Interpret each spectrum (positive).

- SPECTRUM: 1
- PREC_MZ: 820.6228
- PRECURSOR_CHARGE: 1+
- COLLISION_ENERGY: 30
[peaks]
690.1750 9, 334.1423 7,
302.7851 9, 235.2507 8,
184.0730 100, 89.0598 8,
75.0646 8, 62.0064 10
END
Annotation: ether phosphatidylcholine; PC O-40:6; C48H86NO7P; [M+H]+. RT 853 s.
Assigned peaks: 334.1423 C14H25NO6P+; 184.0730 C5H15NO4P+

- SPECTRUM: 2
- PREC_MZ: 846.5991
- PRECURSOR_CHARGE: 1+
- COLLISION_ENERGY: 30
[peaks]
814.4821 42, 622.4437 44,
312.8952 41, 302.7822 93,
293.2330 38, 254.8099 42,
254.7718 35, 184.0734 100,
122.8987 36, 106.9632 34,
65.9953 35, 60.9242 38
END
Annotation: Formula only (level 4): ion C49H85NO8P+; adduct uncertain. RT 856 s.
Assigned peaks: 293.2330 C15H33O5+; 184.0734 C5H15NO4P+

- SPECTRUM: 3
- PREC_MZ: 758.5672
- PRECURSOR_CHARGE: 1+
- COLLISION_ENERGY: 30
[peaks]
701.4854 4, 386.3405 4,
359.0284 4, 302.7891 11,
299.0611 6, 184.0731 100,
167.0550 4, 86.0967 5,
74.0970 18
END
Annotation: Lipid PC 34:2 (C42H80NO8P, [M+H]+); chains and positions are not fixed. RT 868 s.
Assigned peaks: 184.0731 C5H15NO4P+; 86.0967 C5H12N+; 74.0970 C4H12N+

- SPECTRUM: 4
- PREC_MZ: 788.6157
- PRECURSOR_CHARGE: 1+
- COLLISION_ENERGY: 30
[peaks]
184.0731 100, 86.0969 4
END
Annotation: C44H87NO8P+; most likely C44H86NO8P as [M+H]+. No structure assigned. Class: Glycerophospholipids. RT 857 s.
Assigned peaks: 184.0731 C5H15NO4P+; 86.0969 C5H12N+

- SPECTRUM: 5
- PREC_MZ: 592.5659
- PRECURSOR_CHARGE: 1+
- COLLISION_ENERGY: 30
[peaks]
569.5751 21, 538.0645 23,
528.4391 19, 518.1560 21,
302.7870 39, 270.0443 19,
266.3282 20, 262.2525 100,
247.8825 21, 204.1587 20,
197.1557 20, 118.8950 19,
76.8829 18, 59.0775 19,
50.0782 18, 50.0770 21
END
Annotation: Not annotated. RT 853 s.

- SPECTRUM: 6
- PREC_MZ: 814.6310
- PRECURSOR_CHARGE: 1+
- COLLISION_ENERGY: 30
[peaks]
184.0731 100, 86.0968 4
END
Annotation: C46H89NO8P+; most likely C46H88NO8P as [M+H]+. No structure assigned. Class: Glycerophospholipids. RT 859 s.
Assigned peaks: 184.0731 C5H15NO4P+; 86.0968 C5H12N+

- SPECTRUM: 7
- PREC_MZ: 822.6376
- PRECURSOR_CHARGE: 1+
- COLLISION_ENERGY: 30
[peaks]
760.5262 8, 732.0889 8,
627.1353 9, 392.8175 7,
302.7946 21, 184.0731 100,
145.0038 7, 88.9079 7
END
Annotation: Lipid: PC O-40:5 (C48H88NO7P, [M+H]+). RT 853 s.
Assigned peaks: 184.0731 C5H15NO4P+

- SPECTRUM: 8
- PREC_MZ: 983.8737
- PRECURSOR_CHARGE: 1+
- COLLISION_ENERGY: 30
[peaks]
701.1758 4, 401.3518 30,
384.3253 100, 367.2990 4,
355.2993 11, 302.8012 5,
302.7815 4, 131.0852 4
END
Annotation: No annotation. RT 861 s.

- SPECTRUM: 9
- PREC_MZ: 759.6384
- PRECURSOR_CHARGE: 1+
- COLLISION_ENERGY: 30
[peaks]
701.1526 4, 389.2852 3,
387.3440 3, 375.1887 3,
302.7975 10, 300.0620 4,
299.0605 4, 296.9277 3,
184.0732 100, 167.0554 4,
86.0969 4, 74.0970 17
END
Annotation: Lipid SM 38:1;O2 (C43H87N2O6P, [M+H]+); chains and positions are not fixed. RT 850 s.
Assigned peaks: 184.0732 C5H15NO4P+; 86.0969 C5H12N+; 74.0970 C4H12N+

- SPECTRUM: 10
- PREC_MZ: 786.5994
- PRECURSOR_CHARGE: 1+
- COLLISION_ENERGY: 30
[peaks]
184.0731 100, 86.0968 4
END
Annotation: Lipid: PC 36:2 (C44H84NO8P, [M+H]+). RT 868 s.
Assigned peaks: 184.0731 C5H15NO4P+; 86.0968 C5H12N+

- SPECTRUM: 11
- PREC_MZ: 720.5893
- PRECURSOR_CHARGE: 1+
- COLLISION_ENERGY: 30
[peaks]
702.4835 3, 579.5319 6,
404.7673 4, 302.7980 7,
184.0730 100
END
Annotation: ether phosphatidylcholine; PC O-32:0; C40H82NO7P; [M+H]+. RT 858 s.
Assigned peaks: 184.0730 C5H15NO4P+

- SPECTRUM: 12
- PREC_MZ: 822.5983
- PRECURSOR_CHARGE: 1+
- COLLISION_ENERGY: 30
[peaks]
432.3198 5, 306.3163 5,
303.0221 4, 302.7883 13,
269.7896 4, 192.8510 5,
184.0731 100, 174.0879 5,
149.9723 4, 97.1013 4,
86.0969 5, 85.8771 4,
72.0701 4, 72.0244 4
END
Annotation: The ion is C45H86NNaO8P+. Class: Glycerophospholipids. This ion alone may not settle the call. RT 854 s.
Assigned peaks: 306.3163 C21H40N+; 97.1013 C7H13+; 86.0969 C5H12N+

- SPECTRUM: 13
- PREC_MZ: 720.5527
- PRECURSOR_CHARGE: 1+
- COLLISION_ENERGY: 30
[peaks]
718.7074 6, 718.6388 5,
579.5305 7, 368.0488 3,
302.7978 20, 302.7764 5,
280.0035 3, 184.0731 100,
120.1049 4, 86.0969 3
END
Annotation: The ion is C39H79NO8P+. Class: Glycerophospholipids. RT 858 s.
Assigned peaks: 184.0731 C5H15NO4P+

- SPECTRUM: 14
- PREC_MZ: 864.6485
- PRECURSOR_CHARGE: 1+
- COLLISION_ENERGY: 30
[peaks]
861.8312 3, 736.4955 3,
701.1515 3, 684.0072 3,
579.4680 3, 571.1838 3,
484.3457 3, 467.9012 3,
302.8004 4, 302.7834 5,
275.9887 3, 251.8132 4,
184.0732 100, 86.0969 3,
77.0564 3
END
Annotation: phosphatidylcholine; PC 42:5; C50H90NO8P; [M+H]+. RT 851 s.
Assigned peaks: 184.0732 C5H15NO4P+

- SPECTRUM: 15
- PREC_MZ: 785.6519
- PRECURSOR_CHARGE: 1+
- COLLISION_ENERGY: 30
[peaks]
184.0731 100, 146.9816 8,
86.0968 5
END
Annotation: Lipid SM 40:2;O2 (C45H89N2O6P, [M+H]+); chains and positions are not fixed. RT 865 s.
Assigned peaks: 184.0731 C5H15NO4P+; 86.0968 C5H12N+

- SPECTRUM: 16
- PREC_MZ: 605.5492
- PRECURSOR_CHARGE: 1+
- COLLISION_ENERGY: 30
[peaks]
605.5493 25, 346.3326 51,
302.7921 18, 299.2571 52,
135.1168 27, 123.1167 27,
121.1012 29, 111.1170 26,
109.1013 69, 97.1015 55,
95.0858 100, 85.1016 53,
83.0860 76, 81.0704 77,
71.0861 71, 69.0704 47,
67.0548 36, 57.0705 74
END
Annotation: C39H73O4+; most likely C39H74O5 as [M+H-H2O]+. No structure assigned. Class: Glycerolipids. RT 862 s.
Assigned peaks: 605.5493 precursor; 135.1168 C10H15+; 123.1167 C9H15+; 121.1012 C9H13+; 111.1170 C8H15+; 109.1013 C8H13+; 97.1015 C7H13+; 95.0858 C7H11+; 85.1016 C6H13+; 83.0860 C6H11+; 81.0704 C6H9+; 71.0861 C5H11+; 69.0704 C5H9+; 67.0548 C5H7+; 57.0705 C4H9+

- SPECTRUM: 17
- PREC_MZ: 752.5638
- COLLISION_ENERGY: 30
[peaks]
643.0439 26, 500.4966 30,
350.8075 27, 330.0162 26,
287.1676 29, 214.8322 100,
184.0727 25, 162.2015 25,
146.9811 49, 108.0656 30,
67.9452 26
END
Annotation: Not annotated. RT 866 s.

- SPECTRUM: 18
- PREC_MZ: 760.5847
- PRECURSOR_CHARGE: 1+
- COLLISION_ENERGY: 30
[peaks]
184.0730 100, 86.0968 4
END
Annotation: phosphatidylcholine; PC 34:1; C42H82NO8P; [M+H]+. RT 852 s.
Assigned peaks: 184.0730 C5H15NO4P+; 86.0968 C5H12N+

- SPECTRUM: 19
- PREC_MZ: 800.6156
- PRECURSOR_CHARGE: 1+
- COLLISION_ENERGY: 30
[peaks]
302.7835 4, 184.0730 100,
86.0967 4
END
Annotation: The ion is C45H87NO8P+. Class: Glycerophospholipids. RT 858 s.
Assigned peaks: 184.0730 C5H15NO4P+; 86.0967 C5H12N+

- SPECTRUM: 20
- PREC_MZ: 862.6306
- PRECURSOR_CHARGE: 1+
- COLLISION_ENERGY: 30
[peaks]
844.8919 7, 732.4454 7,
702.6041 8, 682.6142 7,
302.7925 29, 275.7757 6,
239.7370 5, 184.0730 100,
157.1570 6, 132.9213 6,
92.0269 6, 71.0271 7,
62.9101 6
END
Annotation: PC 42:6, C50H88NO8P, [M+H]+; phosphatidylcholine by its class-specific fragments. RT 857 s.
Assigned peaks: 702.6041 C44H80NO5+; 682.6142 C45H80NO3+; 184.0730 C5H15NO4P+

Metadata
Acquired on: Thermo Q Exactive HF-X Orbitrap
Study design: Hep3B liver cells expressing wild type or I148M mutant PNPLA3 were grown with or without oleic acid to study effects on the cellular lipidome. The design crosses genotype with oleic acid supplementation, with three biological replicates and technical injections each.
Method: data-dependent MS2, positive mode
Run type: pooled QC
Sample metadata: material: Hep3B Cells; chromatography: Reversed phase; Thermo Accucore C30 (150 x 2.1mm,2.6um)
Dataset: Hep3B PNPLA3 wild type and PNPLA3(I148M) lipidomics
Repository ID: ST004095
